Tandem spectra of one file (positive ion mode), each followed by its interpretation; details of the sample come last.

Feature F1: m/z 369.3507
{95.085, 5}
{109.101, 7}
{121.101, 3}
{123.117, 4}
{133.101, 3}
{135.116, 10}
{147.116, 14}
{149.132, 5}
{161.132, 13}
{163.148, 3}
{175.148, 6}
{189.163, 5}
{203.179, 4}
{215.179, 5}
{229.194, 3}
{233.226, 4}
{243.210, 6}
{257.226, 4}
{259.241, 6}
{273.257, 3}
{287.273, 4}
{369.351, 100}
Composition C27H45+; not identified further. Likely class: Steroids and steroid derivatives. tR 71.9 min.
Assigned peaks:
- 369.351 precursor
- 287.273 C21H35+ loss of C6H10
- 273.257 C20H33+ loss of C7H12
- 259.241 C19H31+
- 257.226 C19H29+
- 243.210 C18H27+
- 233.226 C17H29+
- 229.194 C17H25+
- 215.179 C16H23+
- 203.179 C15H23+
- 189.163 C14H21+
- 175.148 C13H19+
- 163.148 C12H19+
- 161.132 C12H17+
- 149.132 C11H17+
- 147.116 C11H15+
- 135.116 C10H15+
- 133.101 C10H13+
- 123.117 C9H15+
- 121.101 C9H13+
- 109.101 C8H13+
- 95.085 C7H11+

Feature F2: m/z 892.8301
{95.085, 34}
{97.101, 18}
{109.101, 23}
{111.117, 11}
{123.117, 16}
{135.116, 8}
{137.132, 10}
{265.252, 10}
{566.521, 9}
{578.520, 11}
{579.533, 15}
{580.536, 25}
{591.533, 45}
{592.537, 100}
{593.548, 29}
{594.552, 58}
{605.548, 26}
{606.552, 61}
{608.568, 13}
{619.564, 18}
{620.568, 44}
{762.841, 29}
Composition C56H110NO6+; not identified further. Likely class: Glycerolipids. tR 72.1 min.
Assigned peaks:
- 762.841 C52H108NO+
- 619.564 C40H75O4+
- 605.548 C39H73O4+
- 593.548 C38H73O4+
- 591.533 C38H71O4+
- 579.533 C37H71O4+
- 265.252 C18H33O+
- 137.132 C10H17+
- 135.116 C10H15+
- 123.117 C9H15+
- 111.117 C8H15+
- 109.101 C8H13+
- 97.101 C7H13+
- 95.085 C7H11+

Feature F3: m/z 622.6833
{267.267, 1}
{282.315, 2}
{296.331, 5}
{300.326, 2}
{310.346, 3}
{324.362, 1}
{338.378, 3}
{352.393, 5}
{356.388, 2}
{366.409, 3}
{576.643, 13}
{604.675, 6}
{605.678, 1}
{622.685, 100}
C42H88NO+; most likely C42H87NO as [M+H]+. No structure assigned. tR 72.1 min.
Assigned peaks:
- 622.685 precursor
- 604.675 C42H86N+ loss of H2O
- 576.643 C40H82N+ loss of C2H6O
- 366.409 C25H52N+
- 356.388 C23H50NO+
- 352.393 C24H50N+
- 338.378 C23H48N+
- 324.362 C22H46N+
- 310.346 C21H44N+
- 300.326 C19H42NO+
- 296.331 C20H42N+
- 282.315 C19H40N+
- 267.267 C18H35O+

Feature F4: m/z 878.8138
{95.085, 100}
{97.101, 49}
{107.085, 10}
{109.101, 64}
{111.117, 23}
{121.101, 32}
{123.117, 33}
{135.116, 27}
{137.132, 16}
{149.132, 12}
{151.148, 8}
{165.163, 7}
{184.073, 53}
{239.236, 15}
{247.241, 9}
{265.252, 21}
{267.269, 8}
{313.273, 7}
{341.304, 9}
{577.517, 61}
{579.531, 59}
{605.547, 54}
[M+NH4]+ of TG 52:1, C55H104O6 (rule-based lipid annotation). Sum composition; the individual chains are not resolved. tR 72.1 min.
Assigned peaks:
- 605.547 C39H73O4+
- 579.531 C37H71O4+
- 577.517 C37H69O4+
- 341.304 C21H41O3+
- 313.273 C19H37O3+
- 267.269 C18H35O+
- 265.252 C18H33O+
- 247.241 C18H31+
- 239.236 C16H31O+
- 165.163 C12H21+
- 151.148 C11H19+
- 149.132 C11H17+
- 137.132 C10H17+
- 135.116 C10H15+
- 123.117 C9H15+
- 121.101 C9H13+
- 111.117 C8H15+
- 109.101 C8H13+
- 107.085 C8H11+
- 97.101 C7H13+
- 95.085 C7H11+

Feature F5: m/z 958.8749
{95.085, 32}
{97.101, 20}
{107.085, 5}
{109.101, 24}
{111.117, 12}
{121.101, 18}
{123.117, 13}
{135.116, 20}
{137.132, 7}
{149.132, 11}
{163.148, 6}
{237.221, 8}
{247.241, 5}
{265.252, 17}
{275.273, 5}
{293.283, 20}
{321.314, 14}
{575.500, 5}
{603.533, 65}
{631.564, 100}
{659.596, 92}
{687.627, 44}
[M+NH4]+ of TG 58:3, C61H112O6 (rule-based lipid annotation). Only the total of carbons and double bonds is known. tR 72.3 min.
Assigned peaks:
- 687.627 C45H83O4+
- 659.596 C43H79O4+
- 631.564 C41H75O4+
- 603.533 C39H71O4+
- 575.500 C37H67O4+
- 321.314 C22H41O+
- 293.283 C20H37O+
- 275.273 C20H35+
- 265.252 C18H33O+
- 247.241 C18H31+
- 237.221 C16H29O+
- 163.148 C12H19+
- 149.132 C11H17+
- 137.132 C10H17+
- 135.116 C10H15+
- 123.117 C9H15+
- 121.101 C9H13+
- 111.117 C8H15+
- 109.101 C8H13+
- 107.085 C8H11+
- 97.101 C7H13+
- 95.085 C7H11+

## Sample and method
Organism or sample type: Homo sapiens
Instrument: LTQ Orbitrap Velos
Preparation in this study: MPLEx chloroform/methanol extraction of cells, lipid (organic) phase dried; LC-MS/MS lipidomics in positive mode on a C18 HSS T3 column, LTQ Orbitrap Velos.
Sample metadata: treatment: icMERS-CoV infection; time: 24 h; material: primary lung fibroblasts; method: lipidomics LC-MS/MS, HSST3 column, positive mode
Data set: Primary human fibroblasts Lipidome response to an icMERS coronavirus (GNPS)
